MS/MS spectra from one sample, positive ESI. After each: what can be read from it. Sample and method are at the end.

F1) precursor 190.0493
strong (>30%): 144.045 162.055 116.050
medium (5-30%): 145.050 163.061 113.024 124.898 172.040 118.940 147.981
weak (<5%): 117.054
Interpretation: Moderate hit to Kynurenic acid, O=C(O)c1cc(=O)c2ccccc2[nH]1; C10H7NO3 as [M+H]+. The formula is firmer than the structure. Class: Quinolines and derivatives. RT = 70 s

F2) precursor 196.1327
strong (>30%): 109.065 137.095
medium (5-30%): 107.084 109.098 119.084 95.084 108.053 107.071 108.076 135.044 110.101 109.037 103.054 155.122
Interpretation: Composition C11H18NO2+; not identified further. RT = 182 s

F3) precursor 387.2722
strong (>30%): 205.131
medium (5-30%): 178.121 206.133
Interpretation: Composition C20H36N4NaO2+; not identified further. RT = 212 s

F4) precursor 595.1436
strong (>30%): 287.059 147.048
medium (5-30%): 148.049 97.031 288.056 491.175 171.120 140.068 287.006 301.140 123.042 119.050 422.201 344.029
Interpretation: Composition C30H27O13+; not identified further. Class: Flavonoids. RT = 256 s

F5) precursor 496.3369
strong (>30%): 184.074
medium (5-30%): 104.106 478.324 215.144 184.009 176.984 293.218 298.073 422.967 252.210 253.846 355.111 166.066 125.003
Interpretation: [M+H]+ of LPC 16:0, C24H50NO7P (rule-based lipid annotation). The spectrum gives chain length, not branching or attachment site. RT = 362 s

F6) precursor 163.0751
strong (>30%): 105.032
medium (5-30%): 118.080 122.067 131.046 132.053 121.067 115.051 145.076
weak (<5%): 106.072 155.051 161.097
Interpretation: Likely formula C10H10O2 ([M+H]+, ion C10H11O2+). RT = 375 s.
Structure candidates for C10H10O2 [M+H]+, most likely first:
- 0.41 Benzoylacetone, CC(=O)CC(=O)c1ccccc1
- 0.10 Allyl benzoate, C=CCOC(=O)c1ccccc1
- 0.08 1-(7-methoxycyclohepta-1,3,4,6-tetraen-1-yl)ethanone, COC1=CC=C=CC=C1C(C)=O
- 0.41 other

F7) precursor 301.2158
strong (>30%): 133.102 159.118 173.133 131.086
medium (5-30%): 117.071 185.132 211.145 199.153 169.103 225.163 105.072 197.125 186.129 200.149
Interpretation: Composition C20H29O2+; not identified further. Class: Prenol lipids. RT = 399 s

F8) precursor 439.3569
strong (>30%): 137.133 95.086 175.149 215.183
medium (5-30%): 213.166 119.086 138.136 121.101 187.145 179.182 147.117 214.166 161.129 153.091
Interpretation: Composition C30H47O2+; not identified further. RT = 429 s

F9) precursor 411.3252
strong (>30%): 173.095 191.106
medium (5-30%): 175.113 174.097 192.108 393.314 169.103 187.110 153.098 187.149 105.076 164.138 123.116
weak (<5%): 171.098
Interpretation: Likely formula C28H42O2 ([M+H]+, ion C28H43O2+). Class: Steroids and steroid derivatives. RT = 467 s.
Structure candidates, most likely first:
- 0.18 C=C(CCC(C)C1CCC2C3=C(CCC21C)C1(C)CCC(O)CC1=CC3=O)C(C)C as [M+H]+ (in silico)
- 0.13 Ergosterol peroxide, CC(C)C(C)C=CC(C)C1CCC2C1(C)CCC1C23C=CC2(CC(O)CCC12C)OO3 as [M+H-H2O]+
- 0.69 other

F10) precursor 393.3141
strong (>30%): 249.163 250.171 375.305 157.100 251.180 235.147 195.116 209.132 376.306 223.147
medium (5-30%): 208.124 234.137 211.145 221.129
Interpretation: Ion formula probably C28H41O+. RT = 479 s

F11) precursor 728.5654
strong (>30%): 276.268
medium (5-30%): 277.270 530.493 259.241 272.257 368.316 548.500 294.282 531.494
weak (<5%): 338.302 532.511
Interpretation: [M+H]+ of HexCer 35:2;O3, C41H77NO9. RT = 531 s

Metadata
Species: Trachymyrmex septentrionalis fungus garden (with Leucoagaricus fungus)
Instrument: maXis
Study design: Fungus gardens of the ant Trachymyrmex septentrionalis were collected from colonies at several sites and extracted with dichloromethane-methanol. The study is a survey of fungus garden chemistry by LC-MS/MS, with solvent blanks and standard mixes as controls.
This injection: material: fungus garden; method: UPLC C18 reversed phase, maXis Q-TOF, ESI positive; setting: Florida (colony collection site); health: healthy; extract: dichloromethane-methanol 2:1; latitude and longitude as deposited: 30.48 N, 84.38 W
Data set: Fungus-growing T. septentrionalis Gardens Extracts LC-MS/MS
